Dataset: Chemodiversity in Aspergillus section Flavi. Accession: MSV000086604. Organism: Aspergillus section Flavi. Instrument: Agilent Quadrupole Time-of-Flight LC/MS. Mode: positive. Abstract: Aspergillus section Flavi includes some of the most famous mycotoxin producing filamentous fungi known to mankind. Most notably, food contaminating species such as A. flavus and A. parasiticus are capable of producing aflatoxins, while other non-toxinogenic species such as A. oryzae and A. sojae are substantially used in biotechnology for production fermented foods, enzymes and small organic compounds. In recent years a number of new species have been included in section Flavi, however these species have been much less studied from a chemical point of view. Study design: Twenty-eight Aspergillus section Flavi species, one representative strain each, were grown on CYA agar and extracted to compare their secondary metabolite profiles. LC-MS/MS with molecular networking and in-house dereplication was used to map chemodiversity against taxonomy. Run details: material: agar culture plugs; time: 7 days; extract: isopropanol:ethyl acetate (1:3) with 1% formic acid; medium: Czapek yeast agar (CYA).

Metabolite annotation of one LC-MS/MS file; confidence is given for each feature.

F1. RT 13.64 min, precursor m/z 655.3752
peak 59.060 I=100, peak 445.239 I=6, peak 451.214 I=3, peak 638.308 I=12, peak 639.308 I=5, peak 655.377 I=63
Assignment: No confident match or formula.

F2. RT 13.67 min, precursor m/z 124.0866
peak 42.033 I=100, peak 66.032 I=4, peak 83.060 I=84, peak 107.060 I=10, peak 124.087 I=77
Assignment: Ion formula C6H10N3+; adduct and structure open.
Fragment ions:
- m/z 124.087 C6H10N3+ precursor
- m/z 107.060 C6H7N2+ loss of NH3
- m/z 83.060 C4H7N2+ loss of C2H3N
- m/z 42.033 C2H4N+ loss of C4H6N2

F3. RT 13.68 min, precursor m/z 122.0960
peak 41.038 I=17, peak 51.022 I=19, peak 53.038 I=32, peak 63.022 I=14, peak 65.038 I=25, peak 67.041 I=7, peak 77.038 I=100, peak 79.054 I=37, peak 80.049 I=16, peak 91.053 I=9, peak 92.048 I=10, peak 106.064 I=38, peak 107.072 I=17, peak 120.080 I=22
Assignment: Ion C8H12N+, likely [M+H]+ of C8H11N; structure open.
Fragment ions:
- m/z 107.072 C7H9N+•
- m/z 92.048 C6H6N+ loss of C2H6
- m/z 91.053 C7H7+ loss of CH5N
- m/z 80.049 C5H6N+ loss of C3H6
- m/z 79.054 C6H7+ loss of C2H5N
- m/z 77.038 C6H5+ loss of C2H7N
- m/z 65.038 C5H5+ loss of C3H7N
- m/z 63.022 C5H3+ loss of C3H9N
- m/z 53.038 C4H5+ loss of C4H7N
- m/z 51.022 C4H3+ loss of C4H9N
- m/z 41.038 C3H5+ loss of C5H7N
Chance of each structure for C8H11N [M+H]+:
- 2,4,6-Trimethylpyridine, Cc1cc(C)nc(C)c1, p=0.28
- 2,3,6-trimethylpyridine, Cc1ccc(C)c(C)n1, p=0.06
- 2,3,5-Trimethylpyridine, Cc1cnc(C)c(C)c1, p=0.04
- something else, p=0.62

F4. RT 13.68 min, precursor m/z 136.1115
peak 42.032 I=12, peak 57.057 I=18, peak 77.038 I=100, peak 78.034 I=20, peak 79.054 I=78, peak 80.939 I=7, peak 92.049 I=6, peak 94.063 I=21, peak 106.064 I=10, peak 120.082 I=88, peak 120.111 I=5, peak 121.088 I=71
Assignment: Ion formula C9H14N+; adduct and structure open.
Fragment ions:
- m/z 121.088 C8H11N+•
- m/z 106.064 C7H8N+ loss of C2H6
- m/z 92.049 C6H6N+ loss of C3H8
- m/z 79.054 C6H7+ loss of C3H7N
- m/z 78.034 C5H4N+ loss of C4H10
- m/z 77.038 C6H5+ loss of C3H9N

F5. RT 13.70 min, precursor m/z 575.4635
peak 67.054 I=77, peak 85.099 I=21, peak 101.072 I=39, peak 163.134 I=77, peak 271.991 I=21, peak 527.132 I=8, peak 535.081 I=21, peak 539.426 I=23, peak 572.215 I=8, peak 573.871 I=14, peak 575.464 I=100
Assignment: Unknown.

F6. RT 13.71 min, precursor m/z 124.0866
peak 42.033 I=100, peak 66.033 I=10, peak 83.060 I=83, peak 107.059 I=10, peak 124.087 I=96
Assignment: Ion formula C6H10N3+; adduct and structure open.
Fragment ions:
- m/z 124.087 C6H10N3+ precursor
- m/z 107.059 C6H7N2+ loss of NH3
- m/z 83.060 C4H7N2+ loss of C2H3N
- m/z 66.033 C4H4N+ loss of C2H6N2
- m/z 42.033 C2H4N+ loss of C4H6N2

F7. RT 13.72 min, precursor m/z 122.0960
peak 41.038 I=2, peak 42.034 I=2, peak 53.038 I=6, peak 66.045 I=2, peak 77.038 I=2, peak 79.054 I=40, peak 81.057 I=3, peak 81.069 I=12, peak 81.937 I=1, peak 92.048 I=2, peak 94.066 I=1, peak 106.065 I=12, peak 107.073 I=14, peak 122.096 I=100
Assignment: Ion C8H12N+, likely [M+H]+ of C8H11N; structure open.
Fragment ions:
- m/z 122.096 C8H12N+ precursor
- m/z 107.073 C7H9N+•
- m/z 106.065 C7H8N+ loss of CH4
- m/z 81.069 C6H9+ loss of C2H3N
- m/z 79.054 C6H7+ loss of C2H5N
- m/z 77.038 C6H5+ loss of C2H7N
- m/z 53.038 C4H5+ loss of C4H7N
- m/z 42.034 C2H4N+ loss of C6H8
- m/z 41.038 C3H5+ loss of C5H7N
Chance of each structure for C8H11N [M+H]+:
- 2,4,6-Trimethylpyridine, Cc1cc(C)nc(C)c1, p=0.48
- 2,3,6-trimethylpyridine, Cc1ccc(C)c(C)n1, p=0.06
- something else, p=0.46

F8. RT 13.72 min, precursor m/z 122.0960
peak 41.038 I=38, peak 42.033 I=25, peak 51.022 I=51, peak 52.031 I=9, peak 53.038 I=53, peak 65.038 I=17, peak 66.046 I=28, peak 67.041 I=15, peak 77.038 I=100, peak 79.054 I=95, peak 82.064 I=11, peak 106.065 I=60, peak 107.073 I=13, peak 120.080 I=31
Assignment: Ion formula C8H12N+; adduct and structure open.
Fragment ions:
- m/z 107.073 C7H9N+•
- m/z 106.065 C7H8N+ loss of CH4
- m/z 82.064 C5H8N+ loss of C3H4
- m/z 79.054 C6H7+ loss of C2H5N
- m/z 77.038 C6H5+ loss of C2H7N
- m/z 65.038 C5H5+ loss of C3H7N
- m/z 53.038 C4H5+ loss of C4H7N
- m/z 51.022 C4H3+ loss of C4H9N
- m/z 42.033 C2H4N+ loss of C6H8
- m/z 41.038 C3H5+ loss of C5H7N

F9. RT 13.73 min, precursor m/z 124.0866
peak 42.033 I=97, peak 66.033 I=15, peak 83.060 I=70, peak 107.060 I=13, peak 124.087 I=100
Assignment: Ion formula C6H10N3+; adduct and structure open.
Fragment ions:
- m/z 124.087 C6H10N3+ precursor
- m/z 107.060 C6H7N2+ loss of NH3
- m/z 83.060 C4H7N2+ loss of C2H3N
- m/z 66.033 C4H4N+ loss of C2H6N2
- m/z 42.033 C2H4N+ loss of C4H6N2

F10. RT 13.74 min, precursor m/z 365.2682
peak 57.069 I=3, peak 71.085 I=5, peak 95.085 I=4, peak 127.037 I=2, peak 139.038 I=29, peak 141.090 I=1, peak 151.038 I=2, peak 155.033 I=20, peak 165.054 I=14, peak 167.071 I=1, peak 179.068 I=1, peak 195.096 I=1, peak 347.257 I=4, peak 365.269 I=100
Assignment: Ion formula C22H37O4+; adduct and structure open.
Fragment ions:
- m/z 365.269 C22H37O4+ precursor
- m/z 347.257 C22H35O3+ loss of H2O
- m/z 165.054 C9H9O3+
- m/z 155.033 C7H7O4+
- m/z 151.038 C8H7O3+
- m/z 141.090 C8H13O2+
- m/z 139.038 C7H7O3+
- m/z 95.085 C7H11+
- m/z 71.085 C5H11+
- m/z 57.069 C4H9+

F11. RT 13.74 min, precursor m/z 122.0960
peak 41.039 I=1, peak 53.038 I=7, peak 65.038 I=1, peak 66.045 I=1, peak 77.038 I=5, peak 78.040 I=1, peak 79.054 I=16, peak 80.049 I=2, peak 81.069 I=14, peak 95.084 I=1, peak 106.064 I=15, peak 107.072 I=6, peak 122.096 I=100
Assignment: Ion formula C8H12N+; adduct and structure open. Class: Pyridines and derivatives.
Fragment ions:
- m/z 122.096 C8H12N+ precursor
- m/z 107.072 C7H9N+•
- m/z 106.064 C7H8N+ loss of CH4
- m/z 81.069 C6H9+ loss of C2H3N
- m/z 80.049 C5H6N+ loss of C3H6
- m/z 79.054 C6H7+ loss of C2H5N
- m/z 77.038 C6H5+ loss of C2H7N
- m/z 65.038 C5H5+ loss of C3H7N
- m/z 53.038 C4H5+ loss of C4H7N
- m/z 41.039 C3H5+ loss of C5H7N

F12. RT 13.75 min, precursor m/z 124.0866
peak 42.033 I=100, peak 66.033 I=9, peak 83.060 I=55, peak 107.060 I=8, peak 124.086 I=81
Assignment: Ion formula C6H10N3+; adduct and structure open.
Fragment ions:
- m/z 124.086 C6H10N3+ precursor
- m/z 107.060 C6H7N2+ loss of NH3
- m/z 83.060 C4H7N2+ loss of C2H3N
- m/z 66.033 C4H4N+ loss of C2H6N2
- m/z 42.033 C2H4N+ loss of C4H6N2

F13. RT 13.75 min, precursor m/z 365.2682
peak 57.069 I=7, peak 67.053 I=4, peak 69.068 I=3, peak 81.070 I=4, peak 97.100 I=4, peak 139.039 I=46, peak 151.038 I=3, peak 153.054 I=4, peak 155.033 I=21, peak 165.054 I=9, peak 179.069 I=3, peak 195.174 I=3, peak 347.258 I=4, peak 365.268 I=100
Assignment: Ion formula C22H37O4+; adduct and structure open.
Fragment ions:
- m/z 365.268 C22H37O4+ precursor
- m/z 347.258 C22H35O3+ loss of H2O
- m/z 195.174 C13H23O+
- m/z 179.069 C10H11O3+
- m/z 165.054 C9H9O3+
- m/z 155.033 C7H7O4+
- m/z 153.054 C8H9O3+
- m/z 151.038 C8H7O3+
- m/z 139.039 C7H7O3+
- m/z 81.070 C6H9+
- m/z 57.069 C4H9+

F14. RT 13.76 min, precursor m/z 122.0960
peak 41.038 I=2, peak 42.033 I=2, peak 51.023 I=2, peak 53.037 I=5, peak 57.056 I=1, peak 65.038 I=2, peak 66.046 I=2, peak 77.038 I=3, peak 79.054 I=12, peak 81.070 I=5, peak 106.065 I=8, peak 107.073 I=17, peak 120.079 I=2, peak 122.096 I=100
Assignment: Ion C8H12N+, likely [M+H]+ of C8H11N; structure open.
Fragment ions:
- m/z 122.096 C8H12N+ precursor
- m/z 107.073 C7H9N+•
- m/z 106.065 C7H8N+ loss of CH4
- m/z 81.070 C6H9+ loss of C2H3N
- m/z 79.054 C6H7+ loss of C2H5N
- m/z 77.038 C6H5+ loss of C2H7N
- m/z 65.038 C5H5+ loss of C3H7N
- m/z 51.023 C4H3+ loss of C4H9N
- m/z 42.033 C2H4N+ loss of C6H8
- m/z 41.038 C3H5+ loss of C5H7N
Chance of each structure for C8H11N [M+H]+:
- 2,4,6-Trimethylpyridine, Cc1cc(C)nc(C)c1, p=0.48
- 2,3,6-trimethylpyridine, Cc1ccc(C)c(C)n1, p=0.06
- something else, p=0.46

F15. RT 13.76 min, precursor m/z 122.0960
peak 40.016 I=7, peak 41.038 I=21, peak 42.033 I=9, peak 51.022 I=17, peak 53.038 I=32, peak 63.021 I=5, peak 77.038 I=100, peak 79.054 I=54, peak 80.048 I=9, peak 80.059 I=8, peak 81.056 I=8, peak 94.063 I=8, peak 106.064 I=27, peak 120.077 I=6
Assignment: Ion C8H12N+, likely [M+H]+ of C8H11N; structure open.
Fragment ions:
- m/z 106.064 C7H8N+ loss of CH4
- m/z 79.054 C6H7+ loss of C2H5N
- m/z 77.038 C6H5+ loss of C2H7N
- m/z 53.038 C4H5+ loss of C4H7N
- m/z 51.022 C4H3+ loss of C4H9N
- m/z 42.033 C2H4N+ loss of C6H8
- m/z 41.038 C3H5+ loss of C5H7N
Chance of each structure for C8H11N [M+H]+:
- 2,4,6-Trimethylpyridine, Cc1cc(C)nc(C)c1, p=0.07
- 2,3,6-trimethylpyridine, Cc1ccc(C)c(C)n1, p=0.04
- something else, p=0.89

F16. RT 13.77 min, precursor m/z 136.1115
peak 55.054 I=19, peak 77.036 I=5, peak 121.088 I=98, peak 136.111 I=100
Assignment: Ion formula C9H14N+; adduct and structure open.
Fragment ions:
- m/z 136.111 C9H14N+ precursor
- m/z 121.088 C8H11N+•
- m/z 55.054 C4H7+ loss of C5H7N

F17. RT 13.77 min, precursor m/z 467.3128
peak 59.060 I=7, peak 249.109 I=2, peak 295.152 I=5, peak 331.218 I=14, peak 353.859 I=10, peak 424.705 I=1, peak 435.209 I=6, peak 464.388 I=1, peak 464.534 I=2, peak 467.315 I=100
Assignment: Not annotated.

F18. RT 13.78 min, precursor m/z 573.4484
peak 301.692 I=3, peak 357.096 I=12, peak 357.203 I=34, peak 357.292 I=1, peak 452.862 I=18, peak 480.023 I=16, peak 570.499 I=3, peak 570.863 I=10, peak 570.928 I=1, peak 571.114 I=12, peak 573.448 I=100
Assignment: No annotation.

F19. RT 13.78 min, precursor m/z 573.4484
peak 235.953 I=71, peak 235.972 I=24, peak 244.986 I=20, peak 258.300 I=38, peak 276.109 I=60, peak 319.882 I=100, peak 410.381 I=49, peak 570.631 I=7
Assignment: No annotation.

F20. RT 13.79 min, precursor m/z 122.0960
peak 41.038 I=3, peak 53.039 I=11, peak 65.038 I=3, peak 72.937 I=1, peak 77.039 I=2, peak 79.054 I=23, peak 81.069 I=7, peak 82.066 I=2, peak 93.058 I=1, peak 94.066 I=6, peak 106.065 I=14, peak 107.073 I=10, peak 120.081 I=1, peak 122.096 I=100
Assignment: Ion formula C8H12N+; adduct and structure open.
Fragment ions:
- m/z 122.096 C8H12N+ precursor
- m/z 107.073 C7H9N+•
- m/z 106.065 C7H8N+ loss of CH4
- m/z 82.066 C5H8N+ loss of C3H4
- m/z 81.069 C6H9+ loss of C2H3N
- m/z 79.054 C6H7+ loss of C2H5N
- m/z 77.039 C6H5+ loss of C2H7N
- m/z 65.038 C5H5+ loss of C3H7N
- m/z 53.039 C4H5+ loss of C4H7N
- m/z 41.038 C3H5+ loss of C5H7N

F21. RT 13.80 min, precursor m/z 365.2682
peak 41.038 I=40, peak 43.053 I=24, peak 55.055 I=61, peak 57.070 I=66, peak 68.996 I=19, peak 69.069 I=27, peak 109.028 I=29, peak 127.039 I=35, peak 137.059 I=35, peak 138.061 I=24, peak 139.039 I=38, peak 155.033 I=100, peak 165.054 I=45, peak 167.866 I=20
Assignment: Ion formula C22H37O4+; adduct and structure open.
Fragment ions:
- m/z 165.054 C9H9O3+
- m/z 155.033 C7H7O4+
- m/z 139.039 C7H7O3+
- m/z 137.059 C8H9O2+
- m/z 127.039 C6H7O3+
- m/z 109.028 C6H5O2+
- m/z 69.069 C5H9+
- m/z 57.070 C4H9+
- m/z 41.038 C3H5+
Chance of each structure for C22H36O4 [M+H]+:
- 1-(2,4,6-trihydroxyphenyl)hexadecan-1-one, CCCCCCCCCCCCCCCC(=O)c1c(O)cc(O)cc1O, p=0.14
- something else, p=0.86

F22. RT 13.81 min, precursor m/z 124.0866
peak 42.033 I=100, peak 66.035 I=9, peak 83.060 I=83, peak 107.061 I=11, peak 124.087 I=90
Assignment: Ion formula C6H10N3+; adduct and structure open.
Fragment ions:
- m/z 124.087 C6H10N3+ precursor
- m/z 83.060 C4H7N2+ loss of C2H3N
- m/z 66.035 C4H4N+ loss of C2H6N2
- m/z 42.033 C2H4N+ loss of C4H6N2

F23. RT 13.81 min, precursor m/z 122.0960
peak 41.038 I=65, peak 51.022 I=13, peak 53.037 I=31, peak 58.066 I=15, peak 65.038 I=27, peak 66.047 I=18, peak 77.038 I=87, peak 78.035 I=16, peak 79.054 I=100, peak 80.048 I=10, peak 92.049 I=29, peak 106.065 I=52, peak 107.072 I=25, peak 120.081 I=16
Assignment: Ion C8H12N+, likely [M+H]+ of C8H11N; structure open. Class: Pyridines and derivatives.
Fragment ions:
- m/z 107.072 C7H9N+•
- m/z 106.065 C7H8N+ loss of CH4
- m/z 92.049 C6H6N+ loss of C2H6
- m/z 80.048 C5H6N+ loss of C3H6
- m/z 79.054 C6H7+ loss of C2H5N
- m/z 77.038 C6H5+ loss of C2H7N
- m/z 65.038 C5H5+ loss of C3H7N
- m/z 58.066 C3H8N+ loss of C5H4
- m/z 51.022 C4H3+ loss of C4H9N
- m/z 41.038 C3H5+ loss of C5H7N
Chance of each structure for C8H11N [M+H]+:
- 2,4,6-Trimethylpyridine, Cc1cc(C)nc(C)c1, p=0.28
- 2,3,6-trimethylpyridine, Cc1ccc(C)c(C)n1, p=0.06
- 2,3,5-Trimethylpyridine, Cc1cnc(C)c(C)c1, p=0.04
- something else, p=0.62

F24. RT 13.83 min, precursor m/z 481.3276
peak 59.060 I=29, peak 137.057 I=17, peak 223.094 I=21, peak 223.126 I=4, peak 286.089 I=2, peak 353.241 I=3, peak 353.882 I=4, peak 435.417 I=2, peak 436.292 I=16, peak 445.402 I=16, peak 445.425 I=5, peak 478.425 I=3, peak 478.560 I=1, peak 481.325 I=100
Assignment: No annotation.

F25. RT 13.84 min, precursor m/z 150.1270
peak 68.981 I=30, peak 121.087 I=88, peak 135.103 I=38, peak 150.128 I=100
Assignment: Ion formula C10H16N+; adduct and structure open.
Fragment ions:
- m/z 150.128 C10H16N+ precursor
- m/z 121.087 C8H11N+•

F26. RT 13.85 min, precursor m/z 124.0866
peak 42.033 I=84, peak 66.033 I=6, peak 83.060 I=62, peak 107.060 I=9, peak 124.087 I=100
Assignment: Ion formula C6H10N3+; adduct and structure open.
Fragment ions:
- m/z 124.087 C6H10N3+ precursor
- m/z 107.060 C6H7N2+ loss of NH3
- m/z 83.060 C4H7N2+ loss of C2H3N
- m/z 66.033 C4H4N+ loss of C2H6N2
- m/z 42.033 C2H4N+ loss of C4H6N2

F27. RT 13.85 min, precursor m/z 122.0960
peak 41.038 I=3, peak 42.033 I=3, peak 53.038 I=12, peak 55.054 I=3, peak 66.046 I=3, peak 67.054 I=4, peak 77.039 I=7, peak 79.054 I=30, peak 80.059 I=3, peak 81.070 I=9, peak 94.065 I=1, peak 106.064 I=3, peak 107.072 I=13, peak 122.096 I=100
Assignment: Ion formula C8H12N+; adduct and structure open.
Fragment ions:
- m/z 122.096 C8H12N+ precursor
- m/z 107.072 C7H9N+•
- m/z 106.064 C7H8N+ loss of CH4
- m/z 81.070 C6H9+ loss of C2H3N
- m/z 79.054 C6H7+ loss of C2H5N
- m/z 77.039 C6H5+ loss of C2H7N
- m/z 67.054 C5H7+ loss of C3H5N
- m/z 55.054 C4H7+ loss of C4H5N
- m/z 53.038 C4H5+ loss of C4H7N
- m/z 42.033 C2H4N+ loss of C6H8
- m/z 41.038 C3H5+ loss of C5H7N

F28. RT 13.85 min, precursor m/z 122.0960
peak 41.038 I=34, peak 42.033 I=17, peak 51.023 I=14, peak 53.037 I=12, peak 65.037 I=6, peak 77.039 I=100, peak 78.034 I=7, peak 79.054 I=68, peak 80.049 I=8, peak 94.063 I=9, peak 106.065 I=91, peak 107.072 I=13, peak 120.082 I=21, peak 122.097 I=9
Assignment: Ion C8H12N+, likely [M+H]+ of C8H11N; structure open.
Fragment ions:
- m/z 122.097 C8H12N+ precursor
- m/z 107.072 C7H9N+•
- m/z 106.065 C7H8N+ loss of CH4
- m/z 80.049 C5H6N+ loss of C3H6
- m/z 79.054 C6H7+ loss of C2H5N
- m/z 78.034 C5H4N+ loss of C3H8
- m/z 77.039 C6H5+ loss of C2H7N
- m/z 51.023 C4H3+ loss of C4H9N
- m/z 42.033 C2H4N+ loss of C6H8
- m/z 41.038 C3H5+ loss of C5H7N
Chance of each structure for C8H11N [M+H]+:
- 2,4,6-Trimethylpyridine, Cc1cc(C)nc(C)c1, p=0.28
- 2,3,6-trimethylpyridine, Cc1ccc(C)c(C)n1, p=0.06
- 2,3,5-Trimethylpyridine, Cc1cnc(C)c(C)c1, p=0.04
- something else, p=0.62

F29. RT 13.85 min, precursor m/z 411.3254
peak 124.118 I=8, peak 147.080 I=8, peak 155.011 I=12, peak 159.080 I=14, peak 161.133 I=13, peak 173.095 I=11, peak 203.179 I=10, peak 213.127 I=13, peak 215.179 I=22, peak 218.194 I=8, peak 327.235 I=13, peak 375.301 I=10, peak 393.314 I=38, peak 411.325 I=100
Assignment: Ion formula C28H43O2+; adduct and structure open.
Fragment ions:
- m/z 411.325 C28H43O2+ precursor
- m/z 393.314 C28H41O+ loss of H2O
- m/z 215.179 C16H23+
- m/z 213.127 C15H17O+
- m/z 203.179 C15H23+
- m/z 173.095 C12H13O+
- m/z 159.080 C11H11O+
- m/z 147.080 C10H11O+

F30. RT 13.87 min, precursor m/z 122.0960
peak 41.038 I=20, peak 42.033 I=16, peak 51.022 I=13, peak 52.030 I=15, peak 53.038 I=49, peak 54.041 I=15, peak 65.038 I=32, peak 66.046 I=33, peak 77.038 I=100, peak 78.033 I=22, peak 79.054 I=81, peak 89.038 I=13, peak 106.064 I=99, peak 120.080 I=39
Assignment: Ion C8H12N+, likely [M+H]+ of C8H11N; structure open.
Fragment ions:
- m/z 106.064 C7H8N+ loss of CH4
- m/z 79.054 C6H7+ loss of C2H5N
- m/z 78.033 C5H4N+ loss of C3H8
- m/z 77.038 C6H5+ loss of C2H7N
- m/z 65.038 C5H5+ loss of C3H7N
- m/z 53.038 C4H5+ loss of C4H7N
- m/z 51.022 C4H3+ loss of C4H9N
- m/z 42.033 C2H4N+ loss of C6H8
- m/z 41.038 C3H5+ loss of C5H7N
Chance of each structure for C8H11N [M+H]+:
- 2,4,6-Trimethylpyridine, Cc1cc(C)nc(C)c1, p=0.28
- 2,3,6-trimethylpyridine, Cc1ccc(C)c(C)n1, p=0.06
- 2,3,5-Trimethylpyridine, Cc1cnc(C)c(C)c1, p=0.04
- something else, p=0.62

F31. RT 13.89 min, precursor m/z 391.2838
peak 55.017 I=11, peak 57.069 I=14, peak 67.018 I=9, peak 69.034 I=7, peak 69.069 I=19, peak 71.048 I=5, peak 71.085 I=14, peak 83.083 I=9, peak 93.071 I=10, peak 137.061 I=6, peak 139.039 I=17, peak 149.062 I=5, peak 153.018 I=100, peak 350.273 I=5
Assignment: Ion formula C24H39O4+; adduct and structure open.
Fragment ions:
- m/z 153.018 C7H5O4+
- m/z 139.039 C7H7O3+
- m/z 71.085 C5H11+
- m/z 71.048 C4H7O+
- m/z 69.069 C5H9+
- m/z 69.034 C4H5O+
- m/z 67.018 C4H3O+
- m/z 57.069 C4H9+
- m/z 55.017 C3H3O+
Chance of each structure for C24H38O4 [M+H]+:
- 5,8-dihydroxy-2-pentadecyl-2,3-dihydrochromen-4-one, CCCCCCCCCCCCCCCC1CC(=O)c2c(O)ccc(O)c2O1, p=0.15
- something else, p=0.85

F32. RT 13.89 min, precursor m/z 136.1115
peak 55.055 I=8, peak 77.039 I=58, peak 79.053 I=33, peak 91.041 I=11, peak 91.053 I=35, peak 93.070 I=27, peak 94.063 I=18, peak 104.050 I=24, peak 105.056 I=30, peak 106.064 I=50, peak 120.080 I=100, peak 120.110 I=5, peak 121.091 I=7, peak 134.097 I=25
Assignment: Ion formula C9H14N+; adduct and structure open.
Fragment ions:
- m/z 120.080 C8H10N+ loss of CH4
- m/z 93.070 C7H9+ loss of C2H5N
- m/z 91.053 C7H7+ loss of C2H7N
- m/z 77.039 C6H5+ loss of C3H9N
- m/z 55.055 C4H7+ loss of C5H7N

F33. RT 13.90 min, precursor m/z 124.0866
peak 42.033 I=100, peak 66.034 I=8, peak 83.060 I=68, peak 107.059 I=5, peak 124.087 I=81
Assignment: Ion formula C6H10N3+; adduct and structure open.
Fragment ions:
- m/z 124.087 C6H10N3+ precursor
- m/z 107.059 C6H7N2+ loss of NH3
- m/z 83.060 C4H7N2+ loss of C2H3N
- m/z 66.034 C4H4N+ loss of C2H6N2
- m/z 42.033 C2H4N+ loss of C4H6N2
